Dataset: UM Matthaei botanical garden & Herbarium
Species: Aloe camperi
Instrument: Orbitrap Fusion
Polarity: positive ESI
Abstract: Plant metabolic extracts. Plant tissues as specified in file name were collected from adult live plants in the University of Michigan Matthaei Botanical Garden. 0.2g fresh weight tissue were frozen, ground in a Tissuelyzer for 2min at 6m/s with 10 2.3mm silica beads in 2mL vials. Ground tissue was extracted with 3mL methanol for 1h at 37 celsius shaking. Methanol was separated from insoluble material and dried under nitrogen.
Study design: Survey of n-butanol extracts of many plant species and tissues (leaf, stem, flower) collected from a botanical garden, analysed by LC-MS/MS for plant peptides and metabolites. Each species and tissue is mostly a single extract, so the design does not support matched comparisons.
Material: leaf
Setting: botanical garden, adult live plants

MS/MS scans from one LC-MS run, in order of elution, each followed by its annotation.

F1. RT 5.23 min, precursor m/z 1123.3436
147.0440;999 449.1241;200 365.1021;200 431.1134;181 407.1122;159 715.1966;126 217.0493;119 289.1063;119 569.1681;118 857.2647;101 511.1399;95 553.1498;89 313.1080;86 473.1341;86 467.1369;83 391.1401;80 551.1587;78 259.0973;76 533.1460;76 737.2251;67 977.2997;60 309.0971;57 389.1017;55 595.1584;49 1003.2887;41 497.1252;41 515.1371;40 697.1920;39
Not annotated.

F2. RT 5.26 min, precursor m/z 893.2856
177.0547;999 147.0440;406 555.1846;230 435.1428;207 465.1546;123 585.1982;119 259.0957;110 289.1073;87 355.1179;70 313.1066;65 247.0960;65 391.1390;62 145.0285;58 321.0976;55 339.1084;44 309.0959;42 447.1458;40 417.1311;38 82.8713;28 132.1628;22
No confident match or formula.

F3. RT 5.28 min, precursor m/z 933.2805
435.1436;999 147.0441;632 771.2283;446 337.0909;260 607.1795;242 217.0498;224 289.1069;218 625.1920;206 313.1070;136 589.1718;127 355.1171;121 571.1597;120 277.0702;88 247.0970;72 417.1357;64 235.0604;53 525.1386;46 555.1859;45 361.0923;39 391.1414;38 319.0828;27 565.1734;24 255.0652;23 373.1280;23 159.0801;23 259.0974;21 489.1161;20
Unassigned.

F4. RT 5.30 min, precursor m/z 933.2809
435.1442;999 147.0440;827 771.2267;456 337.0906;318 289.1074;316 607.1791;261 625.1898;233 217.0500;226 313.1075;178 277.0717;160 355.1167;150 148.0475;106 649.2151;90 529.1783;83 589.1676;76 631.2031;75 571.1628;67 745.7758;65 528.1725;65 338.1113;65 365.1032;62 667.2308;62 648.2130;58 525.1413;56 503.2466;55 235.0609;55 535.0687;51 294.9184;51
No confident match or formula.

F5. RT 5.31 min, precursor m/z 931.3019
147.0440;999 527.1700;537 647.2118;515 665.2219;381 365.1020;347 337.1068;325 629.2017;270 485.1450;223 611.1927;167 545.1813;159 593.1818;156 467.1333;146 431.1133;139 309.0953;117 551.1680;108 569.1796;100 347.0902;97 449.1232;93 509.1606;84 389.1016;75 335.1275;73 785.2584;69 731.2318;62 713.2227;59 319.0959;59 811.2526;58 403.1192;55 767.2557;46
Unknown.

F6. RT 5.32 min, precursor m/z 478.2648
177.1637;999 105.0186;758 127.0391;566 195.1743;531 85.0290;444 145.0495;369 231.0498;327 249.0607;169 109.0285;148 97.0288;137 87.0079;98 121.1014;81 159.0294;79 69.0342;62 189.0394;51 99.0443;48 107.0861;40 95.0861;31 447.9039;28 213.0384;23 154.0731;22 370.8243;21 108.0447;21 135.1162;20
Likely formula C22H36O10 ([M+NH4]+, ion C22H40NO10+).

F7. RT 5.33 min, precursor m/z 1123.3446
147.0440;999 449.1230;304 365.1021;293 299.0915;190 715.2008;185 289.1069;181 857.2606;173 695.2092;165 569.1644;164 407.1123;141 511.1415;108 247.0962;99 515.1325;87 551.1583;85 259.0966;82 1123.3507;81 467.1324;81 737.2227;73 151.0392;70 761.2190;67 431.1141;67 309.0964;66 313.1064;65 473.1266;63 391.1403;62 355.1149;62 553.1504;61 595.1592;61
No annotation.

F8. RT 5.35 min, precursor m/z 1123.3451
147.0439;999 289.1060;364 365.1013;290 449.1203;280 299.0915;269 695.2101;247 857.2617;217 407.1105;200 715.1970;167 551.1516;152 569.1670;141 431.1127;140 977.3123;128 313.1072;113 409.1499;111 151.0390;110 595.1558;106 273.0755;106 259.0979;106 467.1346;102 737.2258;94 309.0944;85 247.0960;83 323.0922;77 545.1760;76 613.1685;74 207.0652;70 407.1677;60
Unknown.

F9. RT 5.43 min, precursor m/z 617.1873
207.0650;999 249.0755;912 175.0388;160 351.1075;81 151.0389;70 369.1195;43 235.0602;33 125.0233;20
Likely formula C30H32O14 ([M+H]+, ion C30H33O14+).
Structure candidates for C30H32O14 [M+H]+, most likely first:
  COc1cc(-c2c(C)cc(O)cc2OC2OC(COC(=O)C=Cc3cc(OC)c(O)c(OC)c3)C(O)C(O)C2O)oc(=O)c1 (in silico): 0.19
  none of these: 0.81

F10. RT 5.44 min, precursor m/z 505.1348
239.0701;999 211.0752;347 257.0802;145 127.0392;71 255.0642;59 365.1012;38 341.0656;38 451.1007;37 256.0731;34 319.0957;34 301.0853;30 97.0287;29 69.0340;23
Likely formula C24H24O12 ([M+H]+, ion C24H25O12+).

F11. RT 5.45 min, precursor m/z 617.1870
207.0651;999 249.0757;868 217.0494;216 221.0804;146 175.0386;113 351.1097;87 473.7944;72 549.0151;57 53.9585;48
Likely formula C30H32O14 ([M+H]+, ion C30H33O14+).
Structure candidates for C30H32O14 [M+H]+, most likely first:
  COc1cc(-c2c(C)cc(O)cc2OC2OC(COC(=O)C=Cc3cc(OC)c(O)c(OC)c3)C(O)C(O)C2O)oc(=O)c1 (in silico): 0.19
  none of these: 0.81

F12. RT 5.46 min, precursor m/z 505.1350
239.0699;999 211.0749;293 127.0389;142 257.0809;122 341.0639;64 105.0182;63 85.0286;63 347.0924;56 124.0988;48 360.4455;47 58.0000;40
Likely formula C24H24O12 ([M+H]+, ion C24H25O12+).

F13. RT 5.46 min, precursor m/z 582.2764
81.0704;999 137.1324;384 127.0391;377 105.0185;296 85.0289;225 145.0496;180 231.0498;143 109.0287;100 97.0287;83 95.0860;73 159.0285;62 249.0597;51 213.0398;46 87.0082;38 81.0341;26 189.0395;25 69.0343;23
Likely formula C25H40O14 ([M+NH4]+, ion C25H44NO14+).

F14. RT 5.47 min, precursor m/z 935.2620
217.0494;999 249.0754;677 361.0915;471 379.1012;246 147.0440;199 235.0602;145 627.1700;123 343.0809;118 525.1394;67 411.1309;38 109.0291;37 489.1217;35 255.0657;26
No confident match or formula.

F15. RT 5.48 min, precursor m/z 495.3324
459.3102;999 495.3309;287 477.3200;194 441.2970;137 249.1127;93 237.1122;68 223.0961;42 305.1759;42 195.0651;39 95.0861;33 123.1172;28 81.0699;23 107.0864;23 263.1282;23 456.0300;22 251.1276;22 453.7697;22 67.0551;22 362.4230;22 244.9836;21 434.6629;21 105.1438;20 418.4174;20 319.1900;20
The ion is C28H47O7+.

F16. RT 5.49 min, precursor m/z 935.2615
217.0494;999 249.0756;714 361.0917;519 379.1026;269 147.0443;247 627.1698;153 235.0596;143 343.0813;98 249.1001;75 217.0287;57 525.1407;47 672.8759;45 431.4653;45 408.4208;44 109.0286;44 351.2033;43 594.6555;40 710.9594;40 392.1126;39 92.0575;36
Unassigned.

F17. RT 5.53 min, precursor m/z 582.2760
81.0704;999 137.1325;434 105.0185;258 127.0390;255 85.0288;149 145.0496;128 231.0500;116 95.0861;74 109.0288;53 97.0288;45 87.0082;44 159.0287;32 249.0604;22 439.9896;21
Likely formula C25H40O14 ([M+NH4]+, ion C25H44NO14+).

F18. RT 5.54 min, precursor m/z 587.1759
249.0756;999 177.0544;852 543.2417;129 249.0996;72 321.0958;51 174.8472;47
Likely formula C29H30O13 ([M+H]+, ion C29H31O13+).
Structure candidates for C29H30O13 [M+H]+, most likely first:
  COc1cc(-c2c(C)cc(O)cc2OC2OC(COC(=O)C=Cc3ccc(O)c(OC)c3)C(O)C(O)C2O)oc(=O)c1: 0.20
  COc1cc(-c2c(C)cc(O)cc2OC2OC(CO)C(O)C(O)C2OC(=O)C=Cc2ccc(O)c(OC)c2)oc(=O)c1 (in silico): 0.12
  none of these: 0.68

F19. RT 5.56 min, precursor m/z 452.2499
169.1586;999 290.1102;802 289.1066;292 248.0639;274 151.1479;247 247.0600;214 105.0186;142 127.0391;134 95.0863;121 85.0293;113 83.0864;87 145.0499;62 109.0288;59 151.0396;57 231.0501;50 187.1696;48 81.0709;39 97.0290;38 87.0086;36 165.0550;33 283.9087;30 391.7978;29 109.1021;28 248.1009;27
Likely formula C20H34O10 ([M+NH4]+, ion C20H38NO10+).

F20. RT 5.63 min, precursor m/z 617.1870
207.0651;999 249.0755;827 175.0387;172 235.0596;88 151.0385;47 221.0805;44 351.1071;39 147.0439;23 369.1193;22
Likely formula C30H32O14 ([M+H]+, ion C30H33O14+).
Structure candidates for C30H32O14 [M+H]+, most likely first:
  COc1cc(-c2c(C)cc(O)cc2OC2OC(COC(=O)C=Cc3cc(OC)c(O)c(OC)c3)C(O)C(O)C2O)oc(=O)c1 (in silico): 0.19
  none of these: 0.81

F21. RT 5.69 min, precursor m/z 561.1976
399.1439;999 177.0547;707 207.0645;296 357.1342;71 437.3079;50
Likely formula C28H32O12 ([M+H]+, ion C28H33O12+).

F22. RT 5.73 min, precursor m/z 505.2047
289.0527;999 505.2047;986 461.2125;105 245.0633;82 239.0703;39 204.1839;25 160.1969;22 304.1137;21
Likely formula C24H34O10 ([M+Na]+, ion C24H34NaO10+). Likely class: Prenol lipids.
